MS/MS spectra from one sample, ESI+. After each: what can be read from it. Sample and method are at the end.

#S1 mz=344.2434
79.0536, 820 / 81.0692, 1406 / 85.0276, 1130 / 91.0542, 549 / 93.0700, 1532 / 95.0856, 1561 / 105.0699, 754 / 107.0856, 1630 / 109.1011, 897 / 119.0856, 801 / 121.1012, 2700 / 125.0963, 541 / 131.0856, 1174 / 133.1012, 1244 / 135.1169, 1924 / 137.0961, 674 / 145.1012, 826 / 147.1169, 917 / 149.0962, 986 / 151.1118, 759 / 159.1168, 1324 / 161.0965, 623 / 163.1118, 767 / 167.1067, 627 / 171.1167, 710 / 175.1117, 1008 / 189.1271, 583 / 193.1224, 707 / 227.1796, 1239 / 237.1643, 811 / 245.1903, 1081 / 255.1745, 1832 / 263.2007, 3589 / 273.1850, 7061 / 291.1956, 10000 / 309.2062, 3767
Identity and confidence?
C18H34NO5+; most likely C18H30O5 as [M+NH4]+. No structure assigned. RT 9.1 min.

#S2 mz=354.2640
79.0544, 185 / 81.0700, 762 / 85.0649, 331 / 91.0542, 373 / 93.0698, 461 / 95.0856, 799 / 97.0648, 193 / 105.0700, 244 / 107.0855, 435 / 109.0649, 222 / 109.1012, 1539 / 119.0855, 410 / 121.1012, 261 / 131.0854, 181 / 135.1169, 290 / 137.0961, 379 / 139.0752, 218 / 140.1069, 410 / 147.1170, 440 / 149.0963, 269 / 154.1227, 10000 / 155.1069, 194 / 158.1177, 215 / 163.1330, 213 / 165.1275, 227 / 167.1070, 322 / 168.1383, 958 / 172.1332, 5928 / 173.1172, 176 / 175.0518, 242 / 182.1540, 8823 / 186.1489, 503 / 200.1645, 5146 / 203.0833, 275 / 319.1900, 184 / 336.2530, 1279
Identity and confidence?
Composition C20H36NO4+; not identified further. RT 9.1 min.

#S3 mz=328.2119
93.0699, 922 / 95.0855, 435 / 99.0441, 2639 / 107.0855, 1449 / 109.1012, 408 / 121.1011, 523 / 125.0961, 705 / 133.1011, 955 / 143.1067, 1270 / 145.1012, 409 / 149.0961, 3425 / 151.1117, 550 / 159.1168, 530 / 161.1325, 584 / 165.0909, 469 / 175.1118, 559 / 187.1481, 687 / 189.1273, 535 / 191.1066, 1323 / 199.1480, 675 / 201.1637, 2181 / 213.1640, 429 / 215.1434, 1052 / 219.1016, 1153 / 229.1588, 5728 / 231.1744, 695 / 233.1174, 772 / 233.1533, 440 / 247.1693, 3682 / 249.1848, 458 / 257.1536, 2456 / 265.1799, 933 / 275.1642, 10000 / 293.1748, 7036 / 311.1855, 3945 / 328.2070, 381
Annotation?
C17H30NO5+; most likely C17H26O5 as [M+NH4]+. No structure assigned. RT 9.2 min.

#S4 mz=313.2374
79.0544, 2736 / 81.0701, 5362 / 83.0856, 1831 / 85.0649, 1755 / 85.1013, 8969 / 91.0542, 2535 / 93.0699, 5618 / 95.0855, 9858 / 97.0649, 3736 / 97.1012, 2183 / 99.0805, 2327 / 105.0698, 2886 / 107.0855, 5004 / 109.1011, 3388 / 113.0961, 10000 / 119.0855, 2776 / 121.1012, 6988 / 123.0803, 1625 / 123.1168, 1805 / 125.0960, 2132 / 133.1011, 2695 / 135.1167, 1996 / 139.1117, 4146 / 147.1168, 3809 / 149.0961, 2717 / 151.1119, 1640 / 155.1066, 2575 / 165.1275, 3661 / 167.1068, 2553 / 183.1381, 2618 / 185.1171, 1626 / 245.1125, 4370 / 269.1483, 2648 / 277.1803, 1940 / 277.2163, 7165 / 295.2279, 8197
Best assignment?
Composition C18H33O4+; not identified further. RT 9.2 min.

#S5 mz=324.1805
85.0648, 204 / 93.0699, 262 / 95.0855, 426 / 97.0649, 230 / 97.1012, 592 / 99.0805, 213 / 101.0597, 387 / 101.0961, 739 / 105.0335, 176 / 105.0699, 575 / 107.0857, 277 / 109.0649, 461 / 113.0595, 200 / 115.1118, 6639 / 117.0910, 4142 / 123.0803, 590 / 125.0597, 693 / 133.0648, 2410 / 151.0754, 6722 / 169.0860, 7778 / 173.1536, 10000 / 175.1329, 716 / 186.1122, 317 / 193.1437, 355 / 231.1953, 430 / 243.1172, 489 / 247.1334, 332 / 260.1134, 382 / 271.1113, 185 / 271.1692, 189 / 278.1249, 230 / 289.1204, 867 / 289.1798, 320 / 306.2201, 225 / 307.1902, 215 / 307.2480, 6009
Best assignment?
C17H26NO5+; most likely C17H22O5 as [M+NH4]+. No structure assigned. RT 9.2 min.

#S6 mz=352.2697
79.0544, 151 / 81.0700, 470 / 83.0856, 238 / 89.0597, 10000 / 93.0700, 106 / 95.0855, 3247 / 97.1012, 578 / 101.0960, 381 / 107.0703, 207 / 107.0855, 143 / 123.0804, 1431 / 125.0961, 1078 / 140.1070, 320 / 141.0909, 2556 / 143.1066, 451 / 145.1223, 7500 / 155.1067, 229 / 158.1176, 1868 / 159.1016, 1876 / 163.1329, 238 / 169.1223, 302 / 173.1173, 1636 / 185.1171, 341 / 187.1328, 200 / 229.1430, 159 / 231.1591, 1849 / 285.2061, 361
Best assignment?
C17H38NO6+; most likely C17H34O6 as [M+NH4]+. No structure assigned. RT 9.2 min.

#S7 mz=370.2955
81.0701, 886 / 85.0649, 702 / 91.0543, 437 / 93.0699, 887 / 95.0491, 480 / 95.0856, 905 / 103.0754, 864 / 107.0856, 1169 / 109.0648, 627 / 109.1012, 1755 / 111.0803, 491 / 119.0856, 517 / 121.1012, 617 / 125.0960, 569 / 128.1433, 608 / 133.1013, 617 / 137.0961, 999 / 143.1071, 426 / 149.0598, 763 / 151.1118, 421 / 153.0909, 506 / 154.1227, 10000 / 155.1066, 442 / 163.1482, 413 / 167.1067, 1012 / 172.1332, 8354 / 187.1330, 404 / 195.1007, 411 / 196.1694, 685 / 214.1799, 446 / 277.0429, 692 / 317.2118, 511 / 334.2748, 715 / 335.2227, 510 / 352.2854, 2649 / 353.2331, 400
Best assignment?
Composition C21H40NO4+; not identified further. Class: Carboxylic acids and derivatives. RT 9.2 min.

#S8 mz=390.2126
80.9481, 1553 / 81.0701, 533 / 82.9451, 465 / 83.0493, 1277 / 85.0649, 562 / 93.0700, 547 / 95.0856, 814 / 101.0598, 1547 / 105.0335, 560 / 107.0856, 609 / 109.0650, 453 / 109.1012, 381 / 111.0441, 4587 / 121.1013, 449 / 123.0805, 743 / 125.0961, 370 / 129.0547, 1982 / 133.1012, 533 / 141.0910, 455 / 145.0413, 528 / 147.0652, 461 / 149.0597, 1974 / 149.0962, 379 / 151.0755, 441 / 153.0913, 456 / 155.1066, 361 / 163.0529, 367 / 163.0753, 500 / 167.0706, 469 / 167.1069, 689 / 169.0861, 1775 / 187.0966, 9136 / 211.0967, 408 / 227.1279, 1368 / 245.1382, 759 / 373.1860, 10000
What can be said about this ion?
Composition C18H32NO8+; not identified further. RT 9.2 min.

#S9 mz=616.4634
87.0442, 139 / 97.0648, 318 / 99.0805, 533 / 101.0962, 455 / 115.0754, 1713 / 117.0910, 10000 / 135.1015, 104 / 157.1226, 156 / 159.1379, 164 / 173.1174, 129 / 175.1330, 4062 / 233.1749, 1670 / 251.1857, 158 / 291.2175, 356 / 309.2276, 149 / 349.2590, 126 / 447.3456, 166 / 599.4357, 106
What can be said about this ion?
[M+NH4]+ of C30H62O11: PPG (10), CC(O)COC(C)COC(C)COC(C)COC(C)COC(C)COC(C)COC(C)COC(C)COC(C)CO, or an isomer much like it. RT 9.2 min.
Structure candidates for C30H62O11 [M+NH4]+, most likely first: PPG (10), CC(O)COC(C)COC(C)COC(C)COC(C)COC(C)COC(C)COC(C)COC(C)COC(C)CO (0.48) | CC(O)COC(C)COC(C)COC(C)COC(C)COCC(C)OCC(C)OCC(C)OCC(C)OCC(C)O (0.10) | none of these (0.42)

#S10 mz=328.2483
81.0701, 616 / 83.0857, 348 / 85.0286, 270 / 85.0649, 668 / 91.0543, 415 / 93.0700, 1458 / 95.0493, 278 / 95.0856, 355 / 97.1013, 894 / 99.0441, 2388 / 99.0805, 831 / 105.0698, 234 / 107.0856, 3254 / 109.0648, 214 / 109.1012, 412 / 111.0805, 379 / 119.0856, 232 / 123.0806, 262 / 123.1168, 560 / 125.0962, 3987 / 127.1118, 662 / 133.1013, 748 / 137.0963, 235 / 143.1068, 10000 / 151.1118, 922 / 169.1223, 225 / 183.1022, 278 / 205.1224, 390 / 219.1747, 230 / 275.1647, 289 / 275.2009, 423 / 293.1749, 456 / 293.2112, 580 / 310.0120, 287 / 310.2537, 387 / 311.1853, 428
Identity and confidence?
C18H34NO4+; most likely C18H30O4 as [M+NH4]+. No structure assigned. RT 9.3 min.

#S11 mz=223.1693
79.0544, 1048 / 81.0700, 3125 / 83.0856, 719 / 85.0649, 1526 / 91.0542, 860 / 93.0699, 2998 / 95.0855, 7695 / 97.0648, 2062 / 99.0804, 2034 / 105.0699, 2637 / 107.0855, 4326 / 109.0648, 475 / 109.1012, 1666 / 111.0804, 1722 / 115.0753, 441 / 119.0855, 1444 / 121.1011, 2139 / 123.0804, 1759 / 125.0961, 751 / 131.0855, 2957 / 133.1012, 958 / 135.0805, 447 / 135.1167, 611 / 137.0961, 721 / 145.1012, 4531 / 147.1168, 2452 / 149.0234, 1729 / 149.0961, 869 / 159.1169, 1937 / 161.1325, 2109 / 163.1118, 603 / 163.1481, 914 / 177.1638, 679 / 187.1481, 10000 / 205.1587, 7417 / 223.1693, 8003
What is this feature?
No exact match. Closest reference: 5-hydroxyculmorin, CC1(C)C(O)CCC2(C)C3C(O)CC2(C)C(O)C31 ([M+H-H2O]+ 237.1849), shifted by -14.0157 (-CH2). Ion formula C14H23O2+. RT 9.3 min.

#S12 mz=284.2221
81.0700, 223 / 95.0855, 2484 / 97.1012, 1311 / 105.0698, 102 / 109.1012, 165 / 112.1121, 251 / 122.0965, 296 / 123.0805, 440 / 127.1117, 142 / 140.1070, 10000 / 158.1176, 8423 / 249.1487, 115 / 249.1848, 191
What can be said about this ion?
Composition C16H30NO3+; not identified further. RT 9.3 min.

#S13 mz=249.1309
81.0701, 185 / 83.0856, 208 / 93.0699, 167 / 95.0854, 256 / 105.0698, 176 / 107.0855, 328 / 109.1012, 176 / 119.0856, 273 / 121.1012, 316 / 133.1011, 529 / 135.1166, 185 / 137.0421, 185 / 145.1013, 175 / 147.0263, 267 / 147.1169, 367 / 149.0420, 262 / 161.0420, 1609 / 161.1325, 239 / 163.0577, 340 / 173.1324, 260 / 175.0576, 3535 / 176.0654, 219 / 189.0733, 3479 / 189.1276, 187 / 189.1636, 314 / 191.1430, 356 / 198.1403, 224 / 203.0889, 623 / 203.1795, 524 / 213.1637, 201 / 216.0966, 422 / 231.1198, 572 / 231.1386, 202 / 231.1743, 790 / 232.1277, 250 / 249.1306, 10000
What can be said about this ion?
Composition C15H21OS+; not identified further. RT 9.3 min.

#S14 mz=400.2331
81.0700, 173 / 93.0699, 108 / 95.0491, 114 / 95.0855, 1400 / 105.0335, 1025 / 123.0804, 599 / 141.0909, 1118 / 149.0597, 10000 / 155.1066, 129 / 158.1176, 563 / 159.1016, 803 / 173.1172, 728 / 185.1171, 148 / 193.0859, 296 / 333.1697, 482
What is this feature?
Composition C20H34NO7+; not identified further. RT 9.3 min.

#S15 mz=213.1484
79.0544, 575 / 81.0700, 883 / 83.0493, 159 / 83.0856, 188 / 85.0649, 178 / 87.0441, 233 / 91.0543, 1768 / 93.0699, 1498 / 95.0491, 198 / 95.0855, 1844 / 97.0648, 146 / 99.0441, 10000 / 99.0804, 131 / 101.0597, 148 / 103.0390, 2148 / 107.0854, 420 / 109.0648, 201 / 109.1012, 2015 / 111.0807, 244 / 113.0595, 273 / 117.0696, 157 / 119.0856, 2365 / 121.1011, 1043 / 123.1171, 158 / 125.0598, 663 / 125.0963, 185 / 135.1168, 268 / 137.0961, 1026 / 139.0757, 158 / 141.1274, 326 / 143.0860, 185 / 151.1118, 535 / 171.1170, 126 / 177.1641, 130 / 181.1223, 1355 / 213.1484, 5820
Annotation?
Composition C12H21O3+; not identified further. RT 9.4 min.

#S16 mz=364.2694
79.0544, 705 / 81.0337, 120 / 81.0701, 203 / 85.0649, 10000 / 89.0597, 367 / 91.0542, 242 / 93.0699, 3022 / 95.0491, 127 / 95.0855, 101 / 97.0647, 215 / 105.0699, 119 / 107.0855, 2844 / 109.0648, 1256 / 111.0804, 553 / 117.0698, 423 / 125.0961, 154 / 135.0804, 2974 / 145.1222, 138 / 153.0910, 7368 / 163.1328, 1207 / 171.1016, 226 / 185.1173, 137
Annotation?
C18H38NO6+; most likely C18H34O6 as [M+NH4]+. No structure assigned. RT 9.4 min.

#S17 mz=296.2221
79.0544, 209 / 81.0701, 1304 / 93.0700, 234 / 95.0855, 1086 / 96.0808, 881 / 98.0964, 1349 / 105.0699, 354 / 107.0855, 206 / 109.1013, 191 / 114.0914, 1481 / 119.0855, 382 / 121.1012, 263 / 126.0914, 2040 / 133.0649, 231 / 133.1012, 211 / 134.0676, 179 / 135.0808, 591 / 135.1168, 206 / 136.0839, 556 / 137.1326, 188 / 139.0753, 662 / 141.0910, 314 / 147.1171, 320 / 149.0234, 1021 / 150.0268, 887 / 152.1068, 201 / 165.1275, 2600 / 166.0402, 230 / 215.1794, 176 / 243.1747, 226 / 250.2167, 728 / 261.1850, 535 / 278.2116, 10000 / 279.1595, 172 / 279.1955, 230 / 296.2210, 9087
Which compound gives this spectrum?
Composition C17H30NO3+; not identified further. RT 9.4 min.

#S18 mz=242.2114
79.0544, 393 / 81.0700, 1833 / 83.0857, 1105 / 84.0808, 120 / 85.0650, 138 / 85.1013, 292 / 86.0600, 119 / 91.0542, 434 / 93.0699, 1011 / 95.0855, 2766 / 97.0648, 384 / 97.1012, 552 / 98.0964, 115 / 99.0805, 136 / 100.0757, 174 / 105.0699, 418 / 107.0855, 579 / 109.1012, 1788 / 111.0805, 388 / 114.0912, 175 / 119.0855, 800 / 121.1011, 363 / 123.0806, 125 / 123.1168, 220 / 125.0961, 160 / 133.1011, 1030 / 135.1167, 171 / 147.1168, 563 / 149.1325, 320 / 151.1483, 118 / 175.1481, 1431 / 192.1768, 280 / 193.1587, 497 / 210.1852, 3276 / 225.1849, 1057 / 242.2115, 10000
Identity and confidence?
Composition C14H28NO2+; not identified further. RT 9.4 min.

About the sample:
Source given for the study: environmental samples
MS platform: Q Exactive
Study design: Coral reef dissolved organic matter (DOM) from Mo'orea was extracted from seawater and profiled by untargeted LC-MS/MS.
Method: Q Exactive LC-MS/MS, PPL extract
Material: seawater DOM (PPL extract)
Setting: coral reef, Mo'orea
Study: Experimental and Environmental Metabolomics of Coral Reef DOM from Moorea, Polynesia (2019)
